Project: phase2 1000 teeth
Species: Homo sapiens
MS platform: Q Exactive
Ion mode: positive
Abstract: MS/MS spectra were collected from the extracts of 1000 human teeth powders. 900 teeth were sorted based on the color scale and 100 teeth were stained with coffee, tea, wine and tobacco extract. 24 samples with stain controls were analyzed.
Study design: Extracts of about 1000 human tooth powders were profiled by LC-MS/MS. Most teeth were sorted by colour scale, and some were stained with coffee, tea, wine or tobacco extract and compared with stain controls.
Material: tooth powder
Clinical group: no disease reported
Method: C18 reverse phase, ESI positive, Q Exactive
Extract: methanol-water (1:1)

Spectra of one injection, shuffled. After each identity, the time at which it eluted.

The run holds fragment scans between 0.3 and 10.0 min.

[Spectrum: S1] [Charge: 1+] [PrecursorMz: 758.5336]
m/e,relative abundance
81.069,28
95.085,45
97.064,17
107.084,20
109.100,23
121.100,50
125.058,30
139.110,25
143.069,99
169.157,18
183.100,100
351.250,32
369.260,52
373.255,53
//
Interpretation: C41H76NO11+; most likely C41H72O11 as [M+NH4]+. No structure assigned. It comes off at 6.26 min.
Peaks:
- m/z 373.255 C20H37O6+
- m/z 369.260 C21H37O5+
- m/z 351.250 C21H35O4+
- m/z 183.100 C10H15O3+
- m/z 169.157 C11H21O+
- m/z 143.069 C7H11O3+
- m/z 139.110 C9H15O+
- m/z 125.058 C7H9O2+
- m/z 121.100 C9H13+
- m/z 109.100 C8H13+
- m/z 107.084 C8H11+
- m/z 97.064 C6H9O+
- m/z 95.085 C7H11+
- m/z 81.069 C6H9+

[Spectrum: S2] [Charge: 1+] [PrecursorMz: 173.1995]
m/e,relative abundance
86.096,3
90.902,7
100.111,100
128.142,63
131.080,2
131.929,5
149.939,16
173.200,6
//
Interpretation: C10H25N2+; most likely C10H24N2 as [M+H]+. No structure assigned. Likely class: Organonitrogen compounds. It comes off at 7.08 min.
Peaks:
- m/z 173.200 precursor
- m/z 128.142 C8H18N+ (loss of C2H7N)
- m/z 100.111 C6H14N+ (loss of C4H11N)

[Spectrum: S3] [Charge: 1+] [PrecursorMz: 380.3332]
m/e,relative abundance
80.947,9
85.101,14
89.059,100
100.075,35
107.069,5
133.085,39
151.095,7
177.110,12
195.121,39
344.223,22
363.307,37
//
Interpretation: The ion is C20H46NO5+. Likely class: Organooxygen compounds. It comes off at 5.82 min.
Peaks:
- m/z 363.307 C20H43O5+ (loss of NH3)
- m/z 195.121 C8H19O5+
- m/z 151.095 C6H15O4+
- m/z 107.069 C4H11O3+
- m/z 85.101 C6H13+

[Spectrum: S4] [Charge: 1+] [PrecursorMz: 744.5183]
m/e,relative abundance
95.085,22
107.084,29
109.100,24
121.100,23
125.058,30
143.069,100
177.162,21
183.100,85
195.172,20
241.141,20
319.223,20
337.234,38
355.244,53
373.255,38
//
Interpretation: C40H74NO11+; most likely C40H70O11 as [M+NH4]+. No structure assigned. It comes off at 6.00 min.
Peaks:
- m/z 373.255 C20H37O6+
- m/z 355.244 C20H35O5+
- m/z 337.234 C20H33O4+
- m/z 319.223 C20H31O3+
- m/z 241.141 C13H21O4+
- m/z 195.172 C13H23O+
- m/z 183.100 C10H15O3+
- m/z 177.162 C13H21+
- m/z 143.069 C7H11O3+
- m/z 125.058 C7H9O2+
- m/z 121.100 C9H13+
- m/z 109.100 C8H13+
- m/z 107.084 C8H11+
- m/z 95.085 C7H11+

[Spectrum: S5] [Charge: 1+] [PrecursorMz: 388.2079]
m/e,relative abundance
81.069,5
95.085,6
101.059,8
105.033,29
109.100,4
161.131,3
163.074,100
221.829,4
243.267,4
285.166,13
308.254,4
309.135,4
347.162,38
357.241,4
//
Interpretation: The ion is C22H30NO5+. It comes off at 5.34 min.
Peaks:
- m/z 285.166 C15H25O5+
- m/z 163.074 C10H11O2+
- m/z 105.033 C7H5O+
- m/z 101.059 C5H9O2+
- m/z 95.085 C7H11+
- m/z 81.069 C6H9+

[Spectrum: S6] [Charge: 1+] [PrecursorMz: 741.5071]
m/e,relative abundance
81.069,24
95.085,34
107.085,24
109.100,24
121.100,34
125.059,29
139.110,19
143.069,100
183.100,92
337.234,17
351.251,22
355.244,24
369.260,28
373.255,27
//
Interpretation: The ion is C41H73O11+. This ion alone may not settle the call. It comes off at 6.30 min.
Peaks:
- m/z 373.255 C20H37O6+
- m/z 369.260 C21H37O5+
- m/z 355.244 C20H35O5+
- m/z 351.251 C21H35O4+
- m/z 337.234 C20H33O4+
- m/z 183.100 C10H15O3+
- m/z 143.069 C7H11O3+
- m/z 139.110 C9H15O+
- m/z 125.059 C7H9O2+
- m/z 121.100 C9H13+
- m/z 109.100 C8H13+
- m/z 107.085 C8H11+
- m/z 95.085 C7H11+
- m/z 81.069 C6H9+
